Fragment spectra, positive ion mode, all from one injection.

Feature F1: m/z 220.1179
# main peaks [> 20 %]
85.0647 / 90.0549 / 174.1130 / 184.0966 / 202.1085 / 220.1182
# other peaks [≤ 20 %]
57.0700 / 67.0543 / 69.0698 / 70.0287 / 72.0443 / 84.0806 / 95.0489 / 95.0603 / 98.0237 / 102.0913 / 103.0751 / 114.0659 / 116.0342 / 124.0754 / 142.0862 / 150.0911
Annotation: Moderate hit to pantothenic acid, CC(C)(CO)C(O)C(=O)NCCC(=O)O; C9H17NO5 as [M+H]+. The formula is firmer than the structure. Retention time: 1.8 min.
Peak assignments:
  57.0700 C4H9+
  67.0543 C5H7+
  69.0698 C5H9+
  70.0287 C3H4NO+
  72.0443 C3H6NO+
  85.0647 C5H9O+
  90.0549 C3H8NO2+
  95.0489 C6H7O+
  98.0237 C4H4NO2+
  103.0751 C5H11O2+
  116.0342 C4H6NO3+
  124.0754 C7H10NO+ (C2H8O4 lost)
  142.0862 C7H12NO2+ (C2H6O3 lost)
  174.1130 C8H16NO3+ (CH2O2 lost)
  184.0966 C9H14NO3+ (2 H2O lost)
  220.1182 precursor

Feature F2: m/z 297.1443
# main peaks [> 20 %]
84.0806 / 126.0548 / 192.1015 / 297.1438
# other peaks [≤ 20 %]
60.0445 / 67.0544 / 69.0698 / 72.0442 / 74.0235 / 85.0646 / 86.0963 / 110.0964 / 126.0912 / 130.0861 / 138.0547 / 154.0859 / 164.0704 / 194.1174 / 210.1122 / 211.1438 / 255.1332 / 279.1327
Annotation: Ion C14H21N2O5+, likely [M+H]+ of C14H20N2O5; structure open. Class: Carboxylic acids and derivatives. Retention time: 1.8 min.
Peak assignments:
  60.0445 C2H6NO+
  67.0544 C5H7+
  69.0698 C5H9+
  72.0442 C3H6NO+
  74.0235 C2H4NO2+
  84.0806 C5H10N+
  85.0646 C5H9O+
  86.0963 C5H12N+
  110.0964 C7H12N+
  126.0548 C6H8NO2+
  126.0912 C7H12NO+
  130.0861 C6H12NO2+
  138.0547 C7H8NO2+
  154.0859 C8H12NO2+
  164.0704 C9H10NO2+
  192.1015 C11H14NO2+
  194.1174 C11H16NO2+
  210.1122 C11H16NO3+ (C3H5NO2 lost)
  255.1332 C12H19N2O4+ (C2H2O lost)
  279.1327 C14H19N2O4+ (H2O lost)
  297.1438 precursor
Structure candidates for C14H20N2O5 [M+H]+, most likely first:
  CC(=O)NC(CCCCn1cc(O)c(=O)cc1C)C(=O)O (in silico), p=7%
  CC(=O)NC(CCCCn1ccc(=O)c(O)c1C)C(=O)O (in silico), p=5%
  CC(=O)NC(CCCCNCC(=O)c1ccco1)C(=O)O (in silico), p=4%
  not listed, p=84%

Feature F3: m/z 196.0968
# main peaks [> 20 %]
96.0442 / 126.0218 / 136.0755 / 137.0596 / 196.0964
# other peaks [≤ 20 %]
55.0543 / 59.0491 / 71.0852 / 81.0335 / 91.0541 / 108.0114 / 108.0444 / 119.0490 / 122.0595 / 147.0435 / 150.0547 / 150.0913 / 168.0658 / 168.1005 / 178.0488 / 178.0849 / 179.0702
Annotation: The ion is C10H14NO3+. Retention time: 1.8 min.
Peak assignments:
  55.0543 C4H7+
  59.0491 C3H7O+
  71.0852 C5H11+
  91.0541 C7H7+
  96.0442 C5H6NO+
  119.0490 C8H7O+ (C2H7NO2 lost)
  136.0755 C8H10NO+ (C2H4O2 lost)
  137.0596 C8H9O2+ (C2H5NO lost)
  147.0435 C9H7O2+ (CH7NO lost)
  150.0547 C8H8NO2+ (C2H6O lost)
  150.0913 C9H12NO+ (CH2O2 lost)
  168.0658 C8H10NO3+ (C2H4 lost)
  179.0702 C10H11O3+ (NH3 lost)
  196.0964 precursor

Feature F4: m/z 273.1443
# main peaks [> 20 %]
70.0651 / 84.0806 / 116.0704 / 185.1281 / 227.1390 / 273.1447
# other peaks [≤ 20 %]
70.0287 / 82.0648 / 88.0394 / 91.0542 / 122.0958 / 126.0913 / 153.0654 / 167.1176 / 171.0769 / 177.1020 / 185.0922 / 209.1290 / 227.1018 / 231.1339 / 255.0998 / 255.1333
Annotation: Ion C12H21N2O5+, likely [M+H]+ of C12H20N2O5; structure open. Class: Carboxylic acids and derivatives. Retention time: 1.8 min.
Peak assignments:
  70.0287 C3H4NO+
  70.0651 C4H8N+
  84.0806 C5H10N+
  91.0542 C7H7+
  116.0704 C5H10NO2+
  122.0958 C8H12N+
  126.0913 C7H12NO+
  167.1176 C9H15N2O+
  177.1020 C10H13N2O+ (C2H8O4 lost)
  185.0922 C8H13N2O3+ (C4H8O2 lost)
  185.1281 C9H17N2O2+ (C3H4O3 lost)
  227.1390 C11H19N2O3+ (CH2O2 lost)
  231.1339 C10H19N2O4+ (C2H2O lost)
  255.1333 C12H19N2O4+ (H2O lost)
  273.1447 precursor
Structure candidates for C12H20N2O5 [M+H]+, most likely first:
  2-acetamido-6-(4-hydroxy-2-oxopyrrolidin-1-yl)hexanoic acid, CC(=O)NC(CCCCN1CC(O)CC1=O)C(=O)O, p=50%
  not listed, p=50%

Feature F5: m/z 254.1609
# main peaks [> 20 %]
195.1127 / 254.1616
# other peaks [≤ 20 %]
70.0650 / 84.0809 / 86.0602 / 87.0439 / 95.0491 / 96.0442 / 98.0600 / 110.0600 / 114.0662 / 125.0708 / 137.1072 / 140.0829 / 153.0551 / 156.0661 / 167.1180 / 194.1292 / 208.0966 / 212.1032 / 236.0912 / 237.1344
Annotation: Ion C11H20N5O2+, likely [M+H]+ of C11H19N5O2; structure open. Class: Carboxylic acids and derivatives. Retention time: 1.8 min.
Peak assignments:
  70.0650 C4H8N+
  84.0809 C5H10N+
  98.0600 C5H8NO+
  125.0708 C6H9N2O+
  167.1180 C9H15N2O+ (C2H5N3O lost)
  194.1292 C10H16N3O+ (CH4N2O lost)
  195.1127 C10H15N2O2+ (CH5N3 lost)
  254.1616 precursor
Structure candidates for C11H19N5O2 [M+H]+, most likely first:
  Verpacamide A, NC(N)=NCCCC1NC(=O)C2CCCN2C1=O, p=46%
  not listed, p=54%

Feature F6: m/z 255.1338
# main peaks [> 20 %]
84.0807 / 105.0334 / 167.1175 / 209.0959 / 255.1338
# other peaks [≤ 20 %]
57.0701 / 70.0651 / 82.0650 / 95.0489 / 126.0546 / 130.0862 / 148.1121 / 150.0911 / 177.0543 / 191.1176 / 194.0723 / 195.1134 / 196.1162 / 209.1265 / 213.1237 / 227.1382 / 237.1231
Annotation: The ion is C12H19N2O4+. Class: Carboxylic acids and derivatives. May be an in-source fragment. Retention time: 1.8 min.
Peak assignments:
  57.0701 C4H9+
  70.0651 C4H8N+
  82.0650 C5H8N+
  84.0807 C5H10N+
  95.0489 C6H7O+
  105.0334 C7H5O+
  126.0546 C6H8NO2+
  130.0862 C6H12NO2+
  148.1121 C10H14N+
  150.0911 C9H12NO+
  167.1175 C9H15N2O+ (C3H4O3 lost)
  177.0543 C10H9O3+ (C2H10N2O lost)
  191.1176 C11H15N2O+ (CH2O2 + H2O lost)
  195.1134 C10H15N2O2+ (C2H4O2 lost)
  213.1237 C10H17N2O3+ (C2H2O lost)
  227.1382 C11H19N2O3+ (CO lost)
  237.1231 C12H17N2O3+ (H2O lost)
  255.1338 precursor

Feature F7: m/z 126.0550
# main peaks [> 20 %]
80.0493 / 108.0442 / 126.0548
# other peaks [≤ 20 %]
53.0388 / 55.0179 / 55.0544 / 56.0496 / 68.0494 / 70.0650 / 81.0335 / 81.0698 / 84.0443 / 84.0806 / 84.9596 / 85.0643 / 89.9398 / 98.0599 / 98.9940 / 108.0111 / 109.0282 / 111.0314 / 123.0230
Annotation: The ion is C6H8NO2+. Retention time: 1.8 min.
Peak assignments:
  53.0388 C4H5+ (C2H3NO2 lost)
  55.0544 C4H7+ (C2HNO2 lost)
  56.0496 C3H6N+ (C3H2O2 lost)
  70.0650 C4H8N+ (C2O2 lost)
  80.0493 C5H6N+ (CH2O2 lost)
  81.0335 C5H5O+ (CH3NO lost)
  84.0443 C4H6NO+ (C2H2O lost)
  98.0599 C5H8NO+ (CO lost)
  108.0442 C6H6NO+ (H2O lost)
  109.0282 C6H5O2+ (NH3 lost)
  126.0548 precursor

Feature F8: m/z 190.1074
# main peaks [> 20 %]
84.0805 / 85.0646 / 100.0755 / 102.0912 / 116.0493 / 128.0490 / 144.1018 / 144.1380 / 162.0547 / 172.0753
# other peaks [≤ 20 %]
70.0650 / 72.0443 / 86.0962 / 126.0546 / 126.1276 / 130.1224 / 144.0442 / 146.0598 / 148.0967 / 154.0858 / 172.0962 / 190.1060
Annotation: The ion is C8H16NO4+. Retention time: 1.8 min.
Peak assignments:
  70.0650 C4H8N+
  72.0443 C3H6NO+
  84.0805 C5H10N+
  85.0646 C5H9O+
  86.0962 C5H12N+
  100.0755 C5H10NO+ (C3H6O3 lost)
  102.0912 C5H12NO+ (C3H4O3 lost)
  126.0546 C6H8NO2+ (C2H8O2 lost)
  144.1018 C7H14NO2+ (CH2O2 lost)
  148.0967 C6H14NO3+ (C2H2O lost)
  154.0858 C8H12NO2+ (2 H2O lost)
  172.0962 C8H14NO3+ (H2O lost)
  190.1060 precursor

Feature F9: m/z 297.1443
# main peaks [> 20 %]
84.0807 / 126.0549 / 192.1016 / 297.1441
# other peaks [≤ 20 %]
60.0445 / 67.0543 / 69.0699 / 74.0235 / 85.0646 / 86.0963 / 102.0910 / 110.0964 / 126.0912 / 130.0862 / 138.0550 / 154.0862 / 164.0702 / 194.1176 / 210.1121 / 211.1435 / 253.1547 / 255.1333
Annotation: Ion C14H21N2O5+, likely [M+H]+ of C14H20N2O5; structure open. Class: Carboxylic acids and derivatives. Retention time: 1.8 min.
Peak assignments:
  60.0445 C2H6NO+
  67.0543 C5H7+
  69.0699 C5H9+
  74.0235 C2H4NO2+
  84.0807 C5H10N+
  85.0646 C5H9O+
  86.0963 C5H12N+
  110.0964 C7H12N+
  126.0549 C6H8NO2+
  126.0912 C7H12NO+
  130.0862 C6H12NO2+
  138.0550 C7H8NO2+
  154.0862 C8H12NO2+
  164.0702 C9H10NO2+
  192.1016 C11H14NO2+
  194.1176 C11H16NO2+
  210.1121 C11H16NO3+ (C3H5NO2 lost)
  211.1435 C11H19N2O2+ (C3H2O3 lost)
  253.1547 C13H21N2O3+ (CO2 lost)
  255.1333 C12H19N2O4+ (C2H2O lost)
  297.1441 precursor
Structure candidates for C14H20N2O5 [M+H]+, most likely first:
  CC(=O)NC(CCCCn1cc(O)c(=O)cc1C)C(=O)O (in silico), p=7%
  CC(=O)NC(CCCCn1ccc(=O)c(O)c1C)C(=O)O (in silico), p=5%
  CC(=O)NC(CCCCNCC(=O)c1ccco1)C(=O)O (in silico), p=4%
  not listed, p=84%

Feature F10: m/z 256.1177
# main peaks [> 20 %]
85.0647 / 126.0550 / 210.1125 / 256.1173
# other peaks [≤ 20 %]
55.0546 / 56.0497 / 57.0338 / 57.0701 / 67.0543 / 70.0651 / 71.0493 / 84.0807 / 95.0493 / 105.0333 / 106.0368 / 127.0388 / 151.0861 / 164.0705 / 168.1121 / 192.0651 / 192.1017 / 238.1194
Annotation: Tentative composition C12H18NO5+. Retention time: 1.8 min.
Peak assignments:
  57.0701 C4H9+
  67.0543 C5H7+
  70.0651 C4H8N+
  84.0807 C5H10N+
  85.0647 C5H9O+
  126.0550 C6H8NO2+
  210.1125 C11H16NO3+ (CH2O2 lost)
  256.1173 precursor

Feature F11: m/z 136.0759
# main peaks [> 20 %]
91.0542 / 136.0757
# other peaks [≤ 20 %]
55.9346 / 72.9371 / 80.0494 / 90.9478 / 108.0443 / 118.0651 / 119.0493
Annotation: The ion is C8H10NO+. Class: Benzene and substituted derivatives. Retention time: 1.8 min.
Peak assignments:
  80.0494 C5H6N+ (C3H4O lost)
  91.0542 C7H7+ (CH3NO lost)
  108.0443 C6H6NO+ (C2H4 lost)
  136.0757 precursor

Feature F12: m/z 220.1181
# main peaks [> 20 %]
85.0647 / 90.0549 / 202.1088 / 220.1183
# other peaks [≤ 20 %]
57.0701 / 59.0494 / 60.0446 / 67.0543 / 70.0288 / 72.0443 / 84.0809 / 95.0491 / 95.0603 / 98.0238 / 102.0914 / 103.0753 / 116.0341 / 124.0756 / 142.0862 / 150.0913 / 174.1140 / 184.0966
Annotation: Level 3: C9H17NO5 | [M+H]+ | pantothenic acid or isomer | CC(C)(CO)C(O)C(=O)NCCC(=O)O. Retention time: 1.8 min.
Peak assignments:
  57.0701 C4H9+
  59.0494 C3H7O+
  67.0543 C5H7+
  70.0288 C3H4NO+
  72.0443 C3H6NO+
  85.0647 C5H9O+
  90.0549 C3H8NO2+
  95.0491 C6H7O+
  98.0238 C4H4NO2+
  103.0753 C5H11O2+
  116.0341 C4H6NO3+
  124.0756 C7H10NO+ (C2H8O4 lost)
  142.0862 C7H12NO2+ (C2H6O3 lost)
  184.0966 C9H14NO3+ (2 H2O lost)
  220.1183 precursor

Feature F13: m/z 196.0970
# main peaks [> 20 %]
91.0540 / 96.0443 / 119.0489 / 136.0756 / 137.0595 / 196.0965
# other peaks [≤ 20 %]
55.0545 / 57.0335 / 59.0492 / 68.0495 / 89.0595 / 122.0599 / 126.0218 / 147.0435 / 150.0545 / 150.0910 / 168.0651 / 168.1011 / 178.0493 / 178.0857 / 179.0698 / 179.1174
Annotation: The ion is C10H14NO3+. Retention time: 1.8 min.
Peak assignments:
  55.0545 C4H7+
  59.0492 C3H7O+
  91.0540 C7H7+
  96.0443 C5H6NO+
  119.0489 C8H7O+ (C2H7NO2 lost)
  136.0756 C8H10NO+ (C2H4O2 lost)
  137.0595 C8H9O2+ (C2H5NO lost)
  147.0435 C9H7O2+ (CH7NO lost)
  150.0910 C9H12NO+ (CH2O2 lost)
  178.0857 C10H12NO2+ (H2O lost)
  179.0698 C10H11O3+ (NH3 lost)
  196.0965 precursor

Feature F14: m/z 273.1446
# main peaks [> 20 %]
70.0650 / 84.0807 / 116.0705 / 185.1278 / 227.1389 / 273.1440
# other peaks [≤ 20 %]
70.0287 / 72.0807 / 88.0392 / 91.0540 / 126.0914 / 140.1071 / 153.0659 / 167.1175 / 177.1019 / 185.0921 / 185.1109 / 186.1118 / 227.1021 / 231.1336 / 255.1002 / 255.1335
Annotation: Ion C12H21N2O5+, likely [M+H]+ of C12H20N2O5; structure open. Retention time: 1.8 min.
Peak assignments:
  70.0650 C4H8N+
  84.0807 C5H10N+
  88.0392 C3H6NO2+
  91.0540 C7H7+
  116.0705 C5H10NO2+
  126.0914 C7H12NO+
  153.0659 C7H9N2O2+
  167.1175 C9H15N2O+
  185.0921 C8H13N2O3+ (C4H8O2 lost)
  185.1278 C9H17N2O2+ (C3H4O3 lost)
  227.1389 C11H19N2O3+ (CH2O2 lost)
  231.1336 C10H19N2O4+ (C2H2O lost)
  255.1335 C12H19N2O4+ (H2O lost)
  273.1440 precursor
Structure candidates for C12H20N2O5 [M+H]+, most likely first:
  2-acetamido-6-(4-hydroxy-2-oxopyrrolidin-1-yl)hexanoic acid, CC(=O)NC(CCCCN1CC(O)CC1=O)C(=O)O, p=50%
  not listed, p=50%

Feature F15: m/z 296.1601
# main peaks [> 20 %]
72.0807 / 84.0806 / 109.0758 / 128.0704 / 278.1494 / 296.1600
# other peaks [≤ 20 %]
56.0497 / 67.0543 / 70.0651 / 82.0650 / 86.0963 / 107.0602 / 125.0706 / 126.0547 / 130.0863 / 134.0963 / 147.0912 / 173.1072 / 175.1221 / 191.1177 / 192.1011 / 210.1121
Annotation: The ion is C14H22N3O4+. Class: Carboxylic acids and derivatives. Retention time: 1.8 min.
Peak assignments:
  56.0497 C3H6N+
  67.0543 C5H7+
  70.0651 C4H8N+
  72.0807 C4H10N+
  82.0650 C5H8N+
  84.0806 C5H10N+
  86.0963 C5H12N+
  107.0602 C6H7N2+
  109.0758 C6H9N2+
  125.0706 C6H9N2O+
  126.0547 C6H8NO2+
  128.0704 C6H10NO2+
  130.0863 C6H12NO2+
  134.0963 C9H12N+
  147.0912 C9H11N2+
  173.1072 C11H13N2+
  175.1221 C11H15N2+
  191.1177 C11H15N2O+
  192.1011 C11H14NO2+
  210.1121 C11H16NO3+ (C3H6N2O lost)
  278.1494 C14H20N3O3+ (H2O lost)
  296.1600 precursor

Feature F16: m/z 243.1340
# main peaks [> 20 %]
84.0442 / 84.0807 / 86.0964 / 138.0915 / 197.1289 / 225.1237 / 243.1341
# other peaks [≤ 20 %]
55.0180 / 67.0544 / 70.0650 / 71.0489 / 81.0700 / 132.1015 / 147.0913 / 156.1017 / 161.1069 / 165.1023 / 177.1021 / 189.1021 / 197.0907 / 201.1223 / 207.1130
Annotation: The ion is C11H19N2O4+. Retention time: 1.8 min.
Peak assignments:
  55.0180 C3H3O+
  67.0544 C5H7+
  70.0650 C4H8N+
  71.0489 C4H7O+
  81.0700 C6H9+
  84.0442 C4H6NO+
  84.0807 C5H10N+
  86.0964 C5H12N+
  132.1015 C6H14NO2+
  138.0915 C8H12NO+
  147.0913 C9H11N2+ (C2H8O4 lost)
  156.1017 C8H14NO2+ (C3H5NO2 lost)
  161.1069 C10H13N2+ (CH6O4 lost)
  165.1023 C9H13N2O+ (C2H6O3 lost)
  177.1021 C10H13N2O+ (CH6O3 lost)
  189.1021 C11H13N2O+ (3 H2O lost)
  197.1289 C10H17N2O2+ (CH2O2 lost)
  201.1223 C9H17N2O3+ (C2H2O lost)
  207.1130 C11H15N2O2+ (2 H2O lost)
  225.1237 C11H17N2O3+ (H2O lost)
  243.1341 precursor
Structure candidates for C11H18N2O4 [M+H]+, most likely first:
  Naepl, CC(=O)NC(CCCCNC=CC=O)C(=O)O, p=6%
  Pyroglutamylleucine, CC(C)CC(NC(=O)C1CCC(=O)N1)C(=O)O, p=5%
  not listed, p=89%

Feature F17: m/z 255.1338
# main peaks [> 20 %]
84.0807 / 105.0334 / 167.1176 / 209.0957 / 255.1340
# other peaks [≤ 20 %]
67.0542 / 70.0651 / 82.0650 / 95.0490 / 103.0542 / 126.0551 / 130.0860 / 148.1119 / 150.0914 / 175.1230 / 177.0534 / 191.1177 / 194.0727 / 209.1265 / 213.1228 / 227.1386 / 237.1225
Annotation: The ion is C12H19N2O4+. Class: Carboxylic acids and derivatives. May be an in-source fragment. Retention time: 1.8 min.
Peak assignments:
  67.0542 C5H7+
  70.0651 C4H8N+
  82.0650 C5H8N+
  84.0807 C5H10N+
  95.0490 C6H7O+
  103.0542 C8H7+
  105.0334 C7H5O+
  126.0551 C6H8NO2+
  130.0860 C6H12NO2+
  148.1119 C10H14N+
  150.0914 C9H12NO+
  167.1176 C9H15N2O+ (C3H4O3 lost)
  175.1230 C11H15N2+ (CH4O4 lost)
  177.0534 C10H9O3+ (C2H10N2O lost)
  191.1177 C11H15N2O+ (CH2O2 + H2O lost)
  213.1228 C10H17N2O3+ (C2H2O lost)
  227.1386 C11H19N2O3+ (CO lost)
  237.1225 C12H17N2O3+ (H2O lost)
  255.1340 precursor

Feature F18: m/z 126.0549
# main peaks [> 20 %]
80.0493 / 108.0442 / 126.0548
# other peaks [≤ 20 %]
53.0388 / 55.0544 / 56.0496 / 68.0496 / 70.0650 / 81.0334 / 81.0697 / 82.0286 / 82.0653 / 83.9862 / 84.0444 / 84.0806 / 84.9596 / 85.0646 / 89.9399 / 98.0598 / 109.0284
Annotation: The ion is C6H8NO2+. May be an in-source fragment. Retention time: 1.9 min.
Peak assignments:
  53.0388 C4H5+ (C2H3NO2 lost)
  56.0496 C3H6N+ (C3H2O2 lost)
  70.0650 C4H8N+ (C2O2 lost)
  80.0493 C5H6N+ (CH2O2 lost)
  81.0334 C5H5O+ (CH3NO lost)
  84.0444 C4H6NO+ (C2H2O lost)
  98.0598 C5H8NO+ (CO lost)
  108.0442 C6H6NO+ (H2O lost)
  109.0284 C6H5O2+ (NH3 lost)
  126.0548 precursor

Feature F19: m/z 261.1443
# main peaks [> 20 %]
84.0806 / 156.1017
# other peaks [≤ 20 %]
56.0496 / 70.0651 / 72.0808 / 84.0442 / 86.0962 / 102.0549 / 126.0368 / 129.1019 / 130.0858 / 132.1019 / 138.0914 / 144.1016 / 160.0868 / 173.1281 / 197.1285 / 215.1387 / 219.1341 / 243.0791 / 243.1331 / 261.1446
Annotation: Ion C11H21N2O5+, likely [M+H]+ of C11H20N2O5; structure open. Retention time: 1.9 min.
Peak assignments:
  84.0442 C4H6NO+
  84.0806 C5H10N+
  86.0962 C5H12N+
  156.1017 C8H14NO2+
  197.1285 C10H17N2O2+ (CH2O2 + H2O lost)
  219.1341 C9H19N2O4+ (C2H2O lost)
  243.1331 C11H19N2O4+ (H2O lost)
  261.1446 precursor
Structure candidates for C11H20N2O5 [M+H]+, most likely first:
  CC(=O)NC(CCCCNC(C)C(=O)O)C(=O)O, p=13%
  2-(6-acetamidohexanoylamino)-3-hydroxypropanoic acid, CC(=O)NCCCCCC(=O)NC(CO)C(=O)O, p=9%
  not listed, p=78%

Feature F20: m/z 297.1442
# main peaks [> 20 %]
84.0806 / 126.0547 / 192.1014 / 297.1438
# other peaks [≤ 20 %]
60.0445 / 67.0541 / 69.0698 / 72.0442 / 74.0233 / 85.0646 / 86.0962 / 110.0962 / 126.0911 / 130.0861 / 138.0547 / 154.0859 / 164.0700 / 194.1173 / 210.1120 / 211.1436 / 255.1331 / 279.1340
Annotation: Ion C14H21N2O5+, likely [M+H]+ of C14H20N2O5; structure open. Retention time: 1.9 min.
Peak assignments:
  60.0445 C2H6NO+
  67.0541 C5H7+
  69.0698 C5H9+
  84.0806 C5H10N+
  85.0646 C5H9O+
  86.0962 C5H12N+
  110.0962 C7H12N+
  126.0547 C6H8NO2+
  126.0911 C7H12NO+
  130.0861 C6H12NO2+
  138.0547 C7H8NO2+
  164.0700 C9H10NO2+
  192.1014 C11H14NO2+
  194.1173 C11H16NO2+
  210.1120 C11H16NO3+ (C3H5NO2 lost)
  211.1436 C11H19N2O2+ (C3H2O3 lost)
  255.1331 C12H19N2O4+ (C2H2O lost)
  297.1438 precursor
Structure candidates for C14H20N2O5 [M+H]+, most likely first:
  CC(=O)NC(CCCCn1cc(O)c(=O)cc1C)C(=O)O (in silico), p=7%
  CC(=O)NC(CCCCn1ccc(=O)c(O)c1C)C(=O)O (in silico), p=5%
  CC(=O)NC(CCCCNCC(=O)c1ccco1)C(=O)O (in silico), p=4%
  not listed, p=84%

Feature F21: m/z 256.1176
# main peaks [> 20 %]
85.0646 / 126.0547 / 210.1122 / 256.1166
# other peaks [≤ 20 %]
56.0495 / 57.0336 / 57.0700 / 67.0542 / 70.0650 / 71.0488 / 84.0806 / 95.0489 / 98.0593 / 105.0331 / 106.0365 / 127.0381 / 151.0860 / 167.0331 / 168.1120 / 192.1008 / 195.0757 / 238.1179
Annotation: Tentative composition C12H18NO5+. Retention time: 1.9 min.
Peak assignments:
  57.0700 C4H9+
  67.0542 C5H7+
  70.0650 C4H8N+
  71.0488 C4H7O+
  84.0806 C5H10N+
  85.0646 C5H9O+
  126.0547 C6H8NO2+
  127.0381 C6H7O3+
  210.1122 C11H16NO3+ (CH2O2 lost)
  256.1166 precursor

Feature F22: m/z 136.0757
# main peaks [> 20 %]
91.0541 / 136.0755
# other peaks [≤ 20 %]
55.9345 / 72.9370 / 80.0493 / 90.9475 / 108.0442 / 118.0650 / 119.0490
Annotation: The ion is C8H10NO+. Retention time: 1.9 min.
Peak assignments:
  80.0493 C5H6N+ (C3H4O lost)
  91.0541 C7H7+ (CH3NO lost)
  108.0442 C6H6NO+ (C2H4 lost)
  136.0755 precursor

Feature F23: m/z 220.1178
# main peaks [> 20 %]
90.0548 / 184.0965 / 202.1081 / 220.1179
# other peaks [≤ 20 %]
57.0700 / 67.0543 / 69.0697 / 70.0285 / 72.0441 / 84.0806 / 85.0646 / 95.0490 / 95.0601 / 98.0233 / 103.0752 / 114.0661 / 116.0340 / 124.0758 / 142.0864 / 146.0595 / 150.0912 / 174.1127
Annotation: [M+H]+ of pantothenic acid (C9H17NO5); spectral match. CC(C)(CO)C(O)C(=O)NCCC(=O)O. Belongs to Organooxygen compounds. Retention time: 1.9 min.
Peak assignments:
  57.0700 C4H9+
  67.0543 C5H7+
  69.0697 C5H9+
  70.0285 C3H4NO+
  72.0441 C3H6NO+
  85.0646 C5H9O+
  90.0548 C3H8NO2+
  95.0490 C6H7O+
  98.0233 C4H4NO2+
  103.0752 C5H11O2+
  116.0340 C4H6NO3+
  124.0758 C7H10NO+ (C2H8O4 lost)
  142.0864 C7H12NO2+ (C2H6O3 lost)
  174.1127 C8H16NO3+ (CH2O2 lost)
  184.0965 C9H14NO3+ (2 H2O lost)
  220.1179 precursor

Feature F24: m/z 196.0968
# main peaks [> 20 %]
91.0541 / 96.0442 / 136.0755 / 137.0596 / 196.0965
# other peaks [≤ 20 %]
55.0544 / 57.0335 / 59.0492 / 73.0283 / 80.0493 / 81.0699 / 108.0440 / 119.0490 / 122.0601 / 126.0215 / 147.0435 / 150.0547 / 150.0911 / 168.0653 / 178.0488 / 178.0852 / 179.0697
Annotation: The ion is C10H14NO3+. Retention time: 1.9 min.
Peak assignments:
  55.0544 C4H7+
  59.0492 C3H7O+
  91.0541 C7H7+
  96.0442 C5H6NO+
  119.0490 C8H7O+ (C2H7NO2 lost)
  136.0755 C8H10NO+ (C2H4O2 lost)
  137.0596 C8H9O2+ (C2H5NO lost)
  147.0435 C9H7O2+ (CH7NO lost)
  178.0852 C10H12NO2+ (H2O lost)
  179.0697 C10H11O3+ (NH3 lost)
  196.0965 precursor

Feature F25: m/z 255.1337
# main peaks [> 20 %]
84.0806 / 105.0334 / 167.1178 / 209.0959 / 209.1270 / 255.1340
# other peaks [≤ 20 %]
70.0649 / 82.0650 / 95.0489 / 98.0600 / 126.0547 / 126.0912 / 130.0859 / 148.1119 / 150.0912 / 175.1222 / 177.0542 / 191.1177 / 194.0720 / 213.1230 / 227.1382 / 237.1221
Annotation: The ion is C12H19N2O4+. Class: Carboxylic acids and derivatives. May be an in-source fragment. Retention time: 1.9 min.
Peak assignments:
  70.0649 C4H8N+
  82.0650 C5H8N+
  84.0806 C5H10N+
  95.0489 C6H7O+
  98.0600 C5H8NO+
  105.0334 C7H5O+
  126.0547 C6H8NO2+
  126.0912 C7H12NO+
  130.0859 C6H12NO2+
  148.1119 C10H14N+
  150.0912 C9H12NO+
  167.1178 C9H15N2O+ (C3H4O3 lost)
  175.1222 C11H15N2+ (CH4O4 lost)
  177.0542 C10H9O3+ (C2H10N2O lost)
  191.1177 C11H15N2O+ (CH2O2 + H2O lost)
  209.1270 C11H17N2O2+ (CH2O2 lost)
  213.1230 C10H17N2O3+ (C2H2O lost)
  227.1382 C11H19N2O3+ (CO lost)
  237.1221 C12H17N2O3+ (H2O lost)
  255.1340 precursor

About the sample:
Organism or sample type: Mus musculus
Mass spectrometer: Q Exactive
Sample: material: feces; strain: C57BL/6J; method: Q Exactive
Dataset: Hyperglycemic Gut Antibiotic Resilience
Keywords: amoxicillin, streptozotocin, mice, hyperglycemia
